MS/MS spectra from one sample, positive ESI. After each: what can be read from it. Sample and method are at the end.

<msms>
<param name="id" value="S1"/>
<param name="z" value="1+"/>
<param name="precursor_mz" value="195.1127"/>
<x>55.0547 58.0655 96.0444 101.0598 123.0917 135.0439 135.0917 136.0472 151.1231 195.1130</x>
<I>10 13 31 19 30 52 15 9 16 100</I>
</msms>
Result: The ion is C10H15N2O2+. Retention 25 s.
Peak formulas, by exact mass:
- 55.0547 C4H7+
- 58.0655 C3H8N+
- 96.0444 C5H6NO+ (C5H9NO lost)
- 101.0598 C5H9O2+ (C5H6N2 lost)
- 123.0917 C7H11N2+ (C3H4O2 lost)
- 135.0439 C8H7O2+ (C2H8N2 lost)
- 135.0917 C8H11N2+ (C2H4O2 lost)
- 151.1231 C9H15N2+ (CO2 lost)
- 195.1130 C10H15N2O2+ precursor

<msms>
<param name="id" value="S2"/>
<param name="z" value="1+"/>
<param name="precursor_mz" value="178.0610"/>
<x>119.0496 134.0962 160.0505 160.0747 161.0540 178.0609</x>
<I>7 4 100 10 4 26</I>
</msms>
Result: Ion C8H8N3O2+, likely [M+H]+ of C8H7N3O2; structure open. Retention 29 s.
Peak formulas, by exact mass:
- 160.0505 C8H6N3O+ (H2O lost)
- 178.0609 C8H8N3O2+ precursor

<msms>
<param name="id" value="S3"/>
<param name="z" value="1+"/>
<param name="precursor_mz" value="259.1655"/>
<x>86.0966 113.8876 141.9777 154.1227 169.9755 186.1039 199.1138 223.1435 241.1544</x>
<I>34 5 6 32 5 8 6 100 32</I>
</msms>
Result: The ion is C12H23N2O4+. Retention 185 s.
Peak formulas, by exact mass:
- 86.0966 C5H12N+
- 154.1227 C9H16NO+
- 223.1435 C12H19N2O2+ (2 H2O lost)
- 241.1544 C12H21N2O3+ (H2O lost)

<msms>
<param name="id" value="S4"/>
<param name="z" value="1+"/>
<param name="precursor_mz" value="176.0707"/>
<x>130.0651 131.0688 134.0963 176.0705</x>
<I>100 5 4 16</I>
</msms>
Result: Ion C10H10NO2+, likely [M+H]+ of C10H9NO2; structure open. Retention 190 s.
Peak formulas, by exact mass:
- 130.0651 C9H8N+ (CH2O2 lost)
- 176.0705 C10H10NO2+ precursor
Possible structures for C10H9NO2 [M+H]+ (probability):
- Indole-3-acetic acid, O=C(O)Cc1c[nH]c2ccccc12: 0.32
- none of these: 0.68

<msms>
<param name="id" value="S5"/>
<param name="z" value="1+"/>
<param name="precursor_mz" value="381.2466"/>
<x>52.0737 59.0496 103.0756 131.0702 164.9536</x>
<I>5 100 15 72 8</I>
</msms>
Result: Ion C18H37O8+, likely [M+H]+ of C18H36O8; structure open. Retention 233 s.
Peak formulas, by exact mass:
- 59.0496 C3H7O+
- 103.0756 C5H11O2+
- 131.0702 C6H11O3+
Possible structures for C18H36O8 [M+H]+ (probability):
- CC(O)COC(C)COC(C)COC(C)COC(C)COC(C)C(=O)O (in silico): 0.18
- CC(O)COC(C)COC(C)COC(C)C(=O)OC(C)COC(C)CO: 0.05
- CC(O)COC(C)COC(C)COC(C)COC(C)COCCC(=O)O: 0.03
- none of these: 0.74

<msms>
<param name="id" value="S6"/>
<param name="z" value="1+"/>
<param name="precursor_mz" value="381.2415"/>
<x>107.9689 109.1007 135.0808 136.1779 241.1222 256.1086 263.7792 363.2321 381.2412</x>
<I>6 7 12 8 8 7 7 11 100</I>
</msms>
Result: Ion formula probably C25H33O3+. Retention 251 s.
Peak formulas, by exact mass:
- 109.1007 C8H13+
- 135.0808 C9H11O+
- 241.1222 C16H17O2+
- 256.1086 C16H16O3+•
- 363.2321 C25H31O2+ (H2O lost)
- 381.2412 C25H33O3+ precursor

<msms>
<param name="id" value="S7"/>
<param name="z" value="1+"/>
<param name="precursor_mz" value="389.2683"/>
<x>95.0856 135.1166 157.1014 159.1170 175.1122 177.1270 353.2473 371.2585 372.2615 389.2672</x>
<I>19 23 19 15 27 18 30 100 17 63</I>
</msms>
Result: Level 3: related to the [M+H]+ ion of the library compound, COC(=O)CCC(C)C1CCC2C3CC(=O)C4CC(O)CCC4(C)C3CCC12C, with -CH4 (-16.0313 Da). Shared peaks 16, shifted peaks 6. So [M+H]+ of C24H36O4. The scaffold is a hypothesis. Retention 292 s.
Peak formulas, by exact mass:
- 95.0856 C7H11+
- 135.1166 C10H15+
- 157.1014 C12H13+
- 159.1170 C12H15+
- 175.1122 C12H15O+
- 177.1270 C12H17O+
- 353.2473 C24H33O2+ (2 H2O lost)
- 371.2585 C24H35O3+ (H2O lost)
- 389.2672 C24H37O4+ precursor

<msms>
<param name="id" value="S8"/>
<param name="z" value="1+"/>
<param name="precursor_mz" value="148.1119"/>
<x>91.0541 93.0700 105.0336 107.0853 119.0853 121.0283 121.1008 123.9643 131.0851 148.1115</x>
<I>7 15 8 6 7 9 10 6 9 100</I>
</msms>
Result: The ion is C10H14N+. Retention 367 s.
Peak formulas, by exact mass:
- 91.0541 C7H7+ (C3H7N lost)
- 93.0700 C7H9+ (C3H5N lost)
- 107.0853 C8H11+ (C2H3N lost)
- 119.0853 C9H11+ (CH3N lost)
- 121.1008 C9H13+ (HCN lost)
- 131.0851 C10H11+ (NH3 lost)
- 148.1115 C10H14N+ precursor

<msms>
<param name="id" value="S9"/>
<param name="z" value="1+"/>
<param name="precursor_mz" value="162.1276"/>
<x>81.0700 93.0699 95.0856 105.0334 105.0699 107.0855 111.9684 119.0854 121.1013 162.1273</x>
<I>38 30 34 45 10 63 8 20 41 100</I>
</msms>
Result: The ion is C11H16N+. Another ion of the same compound would help confirm this. Retention 402 s.
Peak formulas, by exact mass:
- 81.0700 C6H9+ (C5H7N lost)
- 93.0699 C7H9+ (C4H7N lost)
- 95.0856 C7H11+ (C4H5N lost)
- 105.0699 C8H9+ (C3H7N lost)
- 107.0855 C8H11+ (C3H5N lost)
- 119.0854 C9H11+ (C2H5N lost)
- 121.1013 C9H13+ (C2H3N lost)
- 162.1273 C11H16N+ precursor

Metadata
Sample origin: Rattus
Acquired on: Q Exactive
Preparation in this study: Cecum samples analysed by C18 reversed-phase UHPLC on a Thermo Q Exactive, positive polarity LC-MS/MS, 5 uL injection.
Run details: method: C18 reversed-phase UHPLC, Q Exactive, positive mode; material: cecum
Title: SEED - Rat Cecum
MassIVE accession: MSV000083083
